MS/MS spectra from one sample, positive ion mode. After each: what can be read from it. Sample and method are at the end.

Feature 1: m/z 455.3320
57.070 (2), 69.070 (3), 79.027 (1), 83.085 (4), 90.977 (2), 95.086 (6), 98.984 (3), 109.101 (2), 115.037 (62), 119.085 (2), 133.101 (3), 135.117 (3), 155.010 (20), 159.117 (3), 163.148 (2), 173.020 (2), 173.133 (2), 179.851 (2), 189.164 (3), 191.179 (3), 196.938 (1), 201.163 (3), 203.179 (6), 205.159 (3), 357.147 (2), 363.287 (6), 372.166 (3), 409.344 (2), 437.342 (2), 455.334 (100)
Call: Ion C24H48NaO6+, likely [M+Na]+ of C24H48O6; structure open. Confidence 0.91. Observed at 478 s.
Peak assignments: 69.070: C5H9+ | 83.085: C6H11+ | 95.086: C7H11+ | 115.037: C3H8NaO3+ | 133.101: C10H13+ | 135.117: C10H15+ | 159.117: C12H15+ | 189.164: C14H21+ | 191.179: C14H23+ | 201.163: C15H21+ | 203.179: C15H23+ | 205.159: C14H21O+ | 363.287: C21H40NaO3+ (loss of C3H8O3) | 455.334: precursor

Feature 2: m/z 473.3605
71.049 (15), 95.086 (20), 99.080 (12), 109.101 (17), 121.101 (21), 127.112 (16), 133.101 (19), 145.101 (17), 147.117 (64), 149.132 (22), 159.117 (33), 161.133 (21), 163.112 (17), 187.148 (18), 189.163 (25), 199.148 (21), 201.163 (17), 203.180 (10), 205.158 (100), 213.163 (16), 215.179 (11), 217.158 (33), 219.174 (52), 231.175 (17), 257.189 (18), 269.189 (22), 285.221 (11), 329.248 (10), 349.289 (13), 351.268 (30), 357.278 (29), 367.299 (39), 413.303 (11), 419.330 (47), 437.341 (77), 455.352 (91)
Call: Ion formula C30H49O4+; adduct and structure open. Confidence 0.99. Observed at 488 s.
Peak assignments: 71.049: C4H7O+ | 95.086: C7H11+ | 99.080: C6H11O+ | 109.101: C8H13+ | 121.101: C9H13+ | 127.112: C8H15O+ | 133.101: C10H13+ | 145.101: C11H13+ | 147.117: C11H15+ | 149.132: C11H17+ | 159.117: C12H15+ | 161.133: C12H17+ | 163.112: C11H15O+ | 187.148: C14H19+ | 189.163: C14H21+ | 199.148: C15H19+ | 201.163: C15H21+ | 203.180: C15H23+ | 205.158: C14H21O+ | 213.163: C16H21+ | 215.179: C16H23+ | 217.158: C15H21O+ | 219.174: C15H23O+ | 257.189: C18H25O+ | 269.189: C19H25O+ | 285.221: C20H29O+ | 329.248: C22H33O2+ | 357.278: C24H37O2+ | 367.299: C26H39O+ | 419.330: C30H43O+ (loss of 3 H2O) | 437.341: C30H45O2+ (loss of 2 H2O) | 455.352: C30H47O3+ (loss of H2O)

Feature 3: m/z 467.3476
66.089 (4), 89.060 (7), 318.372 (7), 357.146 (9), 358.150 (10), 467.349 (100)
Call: Unknown. Observed at 482 s.

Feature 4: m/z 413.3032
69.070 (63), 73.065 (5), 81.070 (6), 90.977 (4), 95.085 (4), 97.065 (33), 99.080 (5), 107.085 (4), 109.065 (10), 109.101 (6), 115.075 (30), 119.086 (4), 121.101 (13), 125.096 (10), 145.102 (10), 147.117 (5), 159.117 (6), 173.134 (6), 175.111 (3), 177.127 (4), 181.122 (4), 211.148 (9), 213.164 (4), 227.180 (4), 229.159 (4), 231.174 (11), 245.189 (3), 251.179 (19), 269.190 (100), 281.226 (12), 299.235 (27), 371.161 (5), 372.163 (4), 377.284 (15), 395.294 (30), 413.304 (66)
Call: Ion formula C27H41O3+; adduct and structure open. Confidence 1.00. Observed at 490 s.
Peak assignments: 69.070: C5H9+ | 73.065: C4H9O+ | 81.070: C6H9+ | 95.085: C7H11+ | 97.065: C6H9O+ | 99.080: C6H11O+ | 109.065: C7H9O+ | 109.101: C8H13+ | 115.075: C6H11O2+ | 119.086: C9H11+ | 121.101: C9H13+ | 125.096: C8H13O+ | 145.102: C11H13+ | 147.117: C11H15+ | 159.117: C12H15+ | 181.122: C11H17O2+ | 211.148: C16H19+ | 213.164: C16H21+ | 229.159: C16H21O+ | 231.174: C16H23O+ | 251.179: C19H23+ | 269.190: C19H25O+ | 281.226: C21H29+ | 377.284: C27H37O+ (loss of 2 H2O) | 395.294: C27H39O2+ (loss of H2O) | 413.304: precursor

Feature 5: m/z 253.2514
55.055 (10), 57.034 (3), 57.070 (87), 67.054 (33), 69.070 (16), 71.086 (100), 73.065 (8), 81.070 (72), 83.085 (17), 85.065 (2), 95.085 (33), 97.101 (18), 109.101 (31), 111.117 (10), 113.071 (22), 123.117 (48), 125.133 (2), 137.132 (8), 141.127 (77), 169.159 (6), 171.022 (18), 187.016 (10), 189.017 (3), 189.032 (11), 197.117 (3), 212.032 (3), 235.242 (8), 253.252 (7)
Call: Ion formula C17H33O+; adduct and structure open. Confidence 1.00. Observed at 474 s.
Peak assignments: 55.055: C4H7+ | 57.070: C4H9+ | 67.054: C5H7+ | 69.070: C5H9+ | 71.086: C5H11+ | 73.065: C4H9O+ | 81.070: C6H9+ | 83.085: C6H11+ | 95.085: C7H11+ | 97.101: C7H13+ | 109.101: C8H13+ | 111.117: C8H15+ | 123.117: C9H15+ | 137.132: C10H17+ | 141.127: C9H17O+ | 169.159: C11H21O+ (loss of C6H12) | 235.242: C17H31+ (loss of H2O) | 253.252: precursor

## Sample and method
Species named by the depositors: Mammalia
MS platform: Q Exactive
Method: LC-MS/MS, Q Exactive, DDA
Title: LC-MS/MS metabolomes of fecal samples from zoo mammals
